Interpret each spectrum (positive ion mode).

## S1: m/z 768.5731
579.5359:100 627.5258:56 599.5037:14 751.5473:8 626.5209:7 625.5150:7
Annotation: phosphatidylglycerol (or its isomer BMP); PG 34:0; C40H79O10P; [M+NH4]+. It comes off at 6.4 min.
Fragment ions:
751.5473: C40H80O10P+ loss of NH3
625.5150: C34H74O7P+
599.5037: C39H67O4+
579.5359: C37H71O4+

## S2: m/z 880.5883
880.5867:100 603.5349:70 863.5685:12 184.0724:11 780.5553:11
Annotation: phosphatidylinositol; PI 36:2; C45H83O13P; [M+NH4]+. Only the total of carbons and double bonds is known. It comes off at 5.8 min.
Fragment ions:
880.5867: precursor
863.5685: C45H84O13P+ loss of NH3
780.5553: C44H79NO8P+
603.5349: C39H71O4+

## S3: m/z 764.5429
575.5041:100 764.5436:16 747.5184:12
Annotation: C40H79NO10P+; most likely C40H75O10P as [M+NH4]+. No structure assigned. Class: Glycerophospholipids. Estimated probability 0.98. It comes off at 5.5 min.
Fragment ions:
764.5436: precursor
747.5184: C40H76O10P+ loss of NH3
575.5041: C37H67O4+

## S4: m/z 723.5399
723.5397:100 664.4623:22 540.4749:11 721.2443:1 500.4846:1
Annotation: C39H77N2NaO6P+; most likely C39H77N2O6P as [M+Na]+. No structure assigned. Estimated probability 0.97. It comes off at 5.3 min.
Fragment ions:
723.5397: precursor
664.4623: C36H68NNaO6P+ loss of C3H9N

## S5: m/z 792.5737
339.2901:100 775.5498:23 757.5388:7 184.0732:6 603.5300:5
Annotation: C42H83NO10P+; most likely C42H79O10P as [M+NH4]+. No structure assigned. Class: Glycerophospholipids. Estimated probability 0.97. It comes off at 5.6 min.
Fragment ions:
775.5498: C42H80O10P+ loss of NH3
757.5388: C42H78O9P+ loss of H2O + NH3
339.2901: C21H39O3+
184.0732: C5H15NO4P+

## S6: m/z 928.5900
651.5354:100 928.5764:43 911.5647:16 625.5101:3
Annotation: Level 3: PI 40:6 | C49H83O13P | [M+NH4]+. It comes off at 5.8 min.
Fragment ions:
911.5647: C49H84O13P+ loss of NH3

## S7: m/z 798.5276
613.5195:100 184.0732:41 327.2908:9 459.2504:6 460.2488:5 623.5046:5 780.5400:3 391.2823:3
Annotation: PS 37:4, C43H76NO10P, [M+H]+; phosphatidylserine by its class-specific fragments. Only the total of carbons and double bonds is known. It comes off at 5.6 min.
Fragment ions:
613.5195: C40H69O4+
460.2488: C22H39NO7P+
459.2504: C23H40O7P+
327.2908: C20H39O3+

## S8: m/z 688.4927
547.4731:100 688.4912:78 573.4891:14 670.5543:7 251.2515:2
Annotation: Level 3: PE 32:2 | C37H70NO8P | [M+H]+. It comes off at 5.8 min.
Fragment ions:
688.4912: precursor
547.4731: C35H63O4+

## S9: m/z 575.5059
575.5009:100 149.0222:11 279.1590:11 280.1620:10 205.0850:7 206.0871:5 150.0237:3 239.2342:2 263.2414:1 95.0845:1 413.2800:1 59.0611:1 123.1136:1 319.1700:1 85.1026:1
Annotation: No annotation. It comes off at 5.2 min.

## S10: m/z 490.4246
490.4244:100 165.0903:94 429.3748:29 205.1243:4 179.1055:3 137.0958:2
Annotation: The ion is C31H56NO3+. Class: Prenol lipids. Estimated probability 0.96. It comes off at 5.4 min.
Fragment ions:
490.4244: precursor
429.3748: C29H49O2+ loss of C2H7NO
165.0903: C10H13O2+

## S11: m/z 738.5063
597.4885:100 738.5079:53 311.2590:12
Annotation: The ion is C41H73NO8P+. Class: Glycerophospholipids. Estimated probability 0.99. It comes off at 5.9 min.
Fragment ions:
738.5079: precursor
597.4885: C39H65O4+
311.2590: C19H35O3+

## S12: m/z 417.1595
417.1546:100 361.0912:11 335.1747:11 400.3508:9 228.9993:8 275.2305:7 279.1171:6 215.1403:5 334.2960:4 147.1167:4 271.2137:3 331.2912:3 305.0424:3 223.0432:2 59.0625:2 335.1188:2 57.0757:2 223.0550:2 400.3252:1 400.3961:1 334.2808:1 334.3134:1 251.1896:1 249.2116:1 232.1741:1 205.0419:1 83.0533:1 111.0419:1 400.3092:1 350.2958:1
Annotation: Not annotated. It comes off at 5.4 min.

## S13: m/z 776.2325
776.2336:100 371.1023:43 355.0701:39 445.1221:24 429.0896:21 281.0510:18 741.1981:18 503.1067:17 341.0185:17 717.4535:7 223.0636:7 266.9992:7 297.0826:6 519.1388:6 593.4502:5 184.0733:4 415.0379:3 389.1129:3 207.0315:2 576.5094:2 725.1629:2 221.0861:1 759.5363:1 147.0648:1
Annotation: No annotation. It comes off at 5.5 min.

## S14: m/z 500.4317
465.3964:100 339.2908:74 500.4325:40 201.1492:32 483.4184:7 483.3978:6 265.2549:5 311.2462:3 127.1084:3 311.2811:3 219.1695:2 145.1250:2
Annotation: DG 8:0_18:1, C29H54O5, [M+NH4]+; diacylglycerol by its class-specific fragments. It comes off at 5.6 min.
Fragment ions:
500.4325: precursor
465.3964: C29H53O4+ loss of H2O + NH3
339.2908: C21H39O3+
201.1492: C11H21O3+

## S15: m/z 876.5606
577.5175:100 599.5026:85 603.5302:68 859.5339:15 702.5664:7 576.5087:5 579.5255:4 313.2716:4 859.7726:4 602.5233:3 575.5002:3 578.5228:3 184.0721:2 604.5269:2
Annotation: phosphatidylinositol; PI 36:4; C45H79O13P; [M+NH4]+. Sum composition; the individual chains are not resolved. It comes off at 5.3 min.
Fragment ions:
859.5339: C45H80O13P+ loss of NH3
702.5664: C43H76NO6+
599.5026: C39H67O4+
577.5175: C37H69O4+
576.5087: C33H71NO4P+
313.2716: C19H37O3+

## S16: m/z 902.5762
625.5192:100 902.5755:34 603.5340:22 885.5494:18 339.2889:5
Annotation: Lipid: PI 38:5 (C47H81O13P, [M+NH4]+). It comes off at 5.4 min.
Fragment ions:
902.5755: precursor
885.5494: C47H82O13P+ loss of NH3
603.5340: C39H71O4+
339.2889: C21H39O3+

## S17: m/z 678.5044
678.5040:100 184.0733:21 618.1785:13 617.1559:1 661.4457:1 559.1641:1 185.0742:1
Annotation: Fragments are those of a phosphatidylcholine. Mass fits PC 28:0, C36H72NO8P, as [M+H]+. Only the total of carbons and double bonds is known. It comes off at 5.3 min.
Fragment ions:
678.5040: precursor
184.0733: C5H15NO4P+

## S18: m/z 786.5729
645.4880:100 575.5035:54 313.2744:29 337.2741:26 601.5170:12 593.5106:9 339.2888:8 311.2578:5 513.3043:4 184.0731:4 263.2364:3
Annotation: Not annotated. It comes off at 5.5 min.

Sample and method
Species: Mus musculus
Study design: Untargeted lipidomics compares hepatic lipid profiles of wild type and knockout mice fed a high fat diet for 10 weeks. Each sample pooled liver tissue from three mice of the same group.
Method: QTOF positive mode
Genotype: wild type
Medium: high fat diet for 10 weeks
Material: liver
Study: Metabolomics Workbench ST000683 - GNPS - Untargeted Lipidomics for hepatic lipid profile wild type versus knockout
